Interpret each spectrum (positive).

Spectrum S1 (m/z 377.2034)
(171.076 100%) "C7H11N2O3+"
(116.070 72%) "C5H10NO2+"
(161.092 34%) "C6H13N2O3+"
(189.123 28%) "C8H17N2O3+"
(145.096 27%) "C6H13N2O2+"
(118.086 24%) "C5H12NO2+"
(143.081 23%) "C6H11N2O2+"
(242.113 16%) "C10H16N3O4+"
(189.087 15%) "C7H13N2O4+"
(173.091 12%) "C7H13N2O3+"
(143.118 11%) "C7H15N2O+"
(155.081 11%) "C7H11N2O2+"
(172.080 9%)
(98.060 8%) "C5H8NO+"
Result: Ion C15H29N4O7+, likely [M+H]+ of C15H28N4O7; structure open. Estimated probability 0.97. Retention time: 32 s.
Structure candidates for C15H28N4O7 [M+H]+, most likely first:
- CC(NC(=O)C(NC(=O)C(N)CO)C(C)O)C(=O)NC(C(=O)O)C(C)C (in silico) (0.20)
- something else (0.80)

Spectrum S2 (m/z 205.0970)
(118.065 100%) "C8H8N+ from *c1c[nH]c2ccccc12"
(146.060 93%) "C9H8NO+"
(143.072 56%) "C10H9N+•"
(144.081 43%) "C10H10N+"
(132.081 33%) "C9H10N+ from *Cc1c[nH]c2ccccc12"
(142.064 25%) "C10H8N+"
(115.053 21%) "C9H7+"
(170.060 19%) "C11H8NO+"
(117.059 18%)
(130.066 18%) "C9H8N+ indolylmethyl (quinolinium)"
(159.091 17%) "C10H11N2+ tryptophan immonium"
(188.070 14%) "C11H10NO2+"
(145.083 6%)
(91.055 5%)
Result: Neutral formula C11H12N2O2 ([M+H]+); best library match Tryptophan, SMILES NC(Cc1c[nH]c2ccccc12)C(=O)O. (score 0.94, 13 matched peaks). Retention time: 58 s.

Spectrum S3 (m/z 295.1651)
(136.075 100%) "C8H10NO+"
(119.048 23%) "C8H7O+"
(91.055 11%) "C7H7+"
(137.079 7%)
Result: [M+H]+ of C15H22N2O4: H-Tyr-Leu-OH, CC(C)CC(NC(=O)C(N)Cc1ccc(O)cc1)C(=O)O, or an isomer much like it. Likely class: Carboxylic acids and derivatives. Estimated probability 0.95. Retention time: 133 s.
Structure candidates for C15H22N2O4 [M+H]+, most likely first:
- H-Tyr-Leu-OH, CC(C)CC(NC(=O)C(N)Cc1ccc(O)cc1)C(=O)O (0.41)
- H-Tyr-Ile-OH, CCC(C)C(NC(=O)C(N)Cc1ccc(O)cc1)C(=O)O (0.09)
- something else (0.50)

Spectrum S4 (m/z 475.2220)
(199.106 100%) "C9H15N2O3+"
(227.102 94%) "C10H15N2O4+"
(201.122 31%) "C9H17N2O3+"
(150.056 17%) "C8H8NO2+"
(70.065 16%) "C4H8N+"
(326.170 14%)
(200.111 14%)
(228.107 12%)
(249.126 11%)
(183.110 6%)
(229.117 6%) "C10H17N2O4+"
(344.180 4%)
(156.103 4%)
(158.048 4%)
Result: Ion C20H35N4O7S+, likely [M+H]+ of C20H34N4O7S; structure open. Likely class: Polypeptides. Estimated probability 1.00. Retention time: 145 s.
Structure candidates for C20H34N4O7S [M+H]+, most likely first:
- CSCCC(NC(=O)C(NC(=O)C(CCC(=O)O)NC(=O)C1CCCN1)C(C)C)C(=O)O (in silico) (0.23)
- something else (0.77)

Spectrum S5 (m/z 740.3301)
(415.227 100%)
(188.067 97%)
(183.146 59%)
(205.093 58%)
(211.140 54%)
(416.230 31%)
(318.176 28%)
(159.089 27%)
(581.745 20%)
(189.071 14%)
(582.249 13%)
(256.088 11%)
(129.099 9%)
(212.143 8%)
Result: Ion C38H43FN9O6+; neutral C38H42FN9O6, RDBE 22; structure open. Retention time: 215 s.

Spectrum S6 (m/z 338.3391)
(135.116 100%) "C10H15+"
(338.339 96%) "precursor"
(97.101 78%) "C7H13+"
(121.100 73%) "C9H13+"
(114.090 71%) "C6H12NO+"
(83.085 69%) "C6H11+"
(149.131 67%) "C11H17+"
(100.075 58%) "C5H10NO+"
(95.085 56%) "C7H11+"
(107.085 50%) "C8H11+"
(111.080 50%) "C7H11O+"
(303.301 50%)
(321.313 45%) "C22H41O+"
(128.105 45%)
Result: Best ion formula, uncertain: C22H44NO+. Estimated probability 0.80. Retention time: 553 s.

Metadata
Species: Mus musculus
Acquired on: impact
Preparation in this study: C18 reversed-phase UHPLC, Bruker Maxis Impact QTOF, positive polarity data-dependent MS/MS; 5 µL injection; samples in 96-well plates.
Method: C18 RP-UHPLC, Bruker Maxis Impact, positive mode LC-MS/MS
